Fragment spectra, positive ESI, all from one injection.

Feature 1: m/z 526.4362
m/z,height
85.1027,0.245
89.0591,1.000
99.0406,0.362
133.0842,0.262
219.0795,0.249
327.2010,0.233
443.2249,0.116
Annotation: C27H60NO8+; most likely C27H56O8 as [M+NH4]+. No structure assigned. Likely class: Organooxygen compounds. Observed at 773 s.
Peak formulas, by exact mass: 327.2010 = C14H31O8+ (loss of C13H29N)
Chance of each structure for C27H56O8 [M+NH4]+: 30% CCCCCCCCCCCCCOCCOCCOCCOCCOCCOCCOCCO | 7% CC(C)CCCCCCCCCCOCCOCCOCCOCCOCCOCCOCCO | 4% CCCCCCCCCCCC(C)OCCOCCOCCOCCOCCOCCOCCO (in silico) | 59% not listed

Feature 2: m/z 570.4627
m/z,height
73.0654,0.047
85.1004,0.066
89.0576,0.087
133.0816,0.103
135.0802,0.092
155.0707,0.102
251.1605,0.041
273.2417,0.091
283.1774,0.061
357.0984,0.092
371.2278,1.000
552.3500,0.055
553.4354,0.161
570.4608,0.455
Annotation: C29H64NO9+; most likely C29H60O9 as [M+NH4]+. No structure assigned. Observed at 756 s.
Peak formulas, by exact mass: 570.4608 = C29H64NO9+ (precursor) | 371.2278 = C16H35O9+ (loss of C13H29N) | 273.2417 = C16H33O3+ | 155.0707 = C8H11O3+ | 135.0802 = C9H11O+ | 85.1004 = C6H13+ | 73.0654 = C4H9O+
Chance of each structure for C29H60O9 [M+NH4]+: 23% CCCCCCCCCCCC(C)OCCOCCOCCOCCOCCOCCOCCOCCO | 6% CCCCCCCCCCCCCOCCOCCOCCOCCOCCOCCOCCOCCO | 3% CCCCCCC(CCCCCC)OCCOCCOCCOCCOCCOCCOCCOCCO (in silico) | 68% not listed

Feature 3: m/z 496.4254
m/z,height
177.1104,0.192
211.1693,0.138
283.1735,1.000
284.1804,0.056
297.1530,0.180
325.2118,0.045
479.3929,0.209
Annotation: C26H58NO7+; most likely C26H54O7 as [M+NH4]+. No structure assigned. Observed at 728 s.
Peak formulas, by exact mass: 479.3929 = C26H55O7+ (loss of NH3) | 283.1735 = C12H27O7+ | 211.1693 = C13H23O2+
Chance of each structure for C26H54O7 [M+NH4]+: 28% 3,6,9,12,15,18-Hexaoxadotriacontan-1-ol, CCCCCCCCCCCCCCOCCOCCOCCOCCOCCOCCO | 5% CCCCCCCCCCCCC(C)OCCOCCOCCOCCOCCOCCO (in silico) | 67% not listed

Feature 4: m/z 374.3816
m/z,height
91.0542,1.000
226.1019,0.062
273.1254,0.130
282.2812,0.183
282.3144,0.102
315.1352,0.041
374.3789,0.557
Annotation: The ion is C26H48N+. Observed at 725 s.
Peak formulas, by exact mass: 374.3789 = C26H48N+ (precursor) | 282.3144 = C19H40N+ (loss of C7H8) | 91.0542 = C7H7+
Chance of each structure: 39% benzyl-heptadecyl-dimethylazanium, CCCCCCCCCCCCCCCCC[N+](C)(C)Cc1ccccc1 as [M]+ | 12% N-benzyl-N-methyloctadecan-1-amine, CCCCCCCCCCCCCCCCCCN(C)Cc1ccccc1 as [M+H]+ | 8% N-benzylnonadecan-2-amine, CCCCCCCCCCCCCCCCCC(C)NCc1ccccc1 as [M+H]+ | 6% N-benzylnonadecan-1-amine, CCCCCCCCCCCCCCCCCCCNCc1ccccc1 as [M+H]+ (in silico) | 35% not listed

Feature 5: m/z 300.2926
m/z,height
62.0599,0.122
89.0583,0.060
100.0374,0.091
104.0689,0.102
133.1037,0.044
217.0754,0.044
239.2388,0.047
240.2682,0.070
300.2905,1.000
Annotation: NAE 16:0, C18H37NO2, [M+H]+; N-acylethanolamine by its class-specific fragments. Observed at 731 s.
Peak formulas, by exact mass: 300.2905 = C18H38NO2+ (precursor) | 240.2682 = C16H34N+ (loss of C2H4O2) | 62.0599 = C2H8NO+

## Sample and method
MS platform: 6560 Q-TOF LC/MS
Study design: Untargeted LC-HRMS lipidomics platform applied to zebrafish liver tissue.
Sample metadata: run type: pooled QC
Study: Lipidomics of zebrafish liver tissues
Tags: lipidomics
Accession: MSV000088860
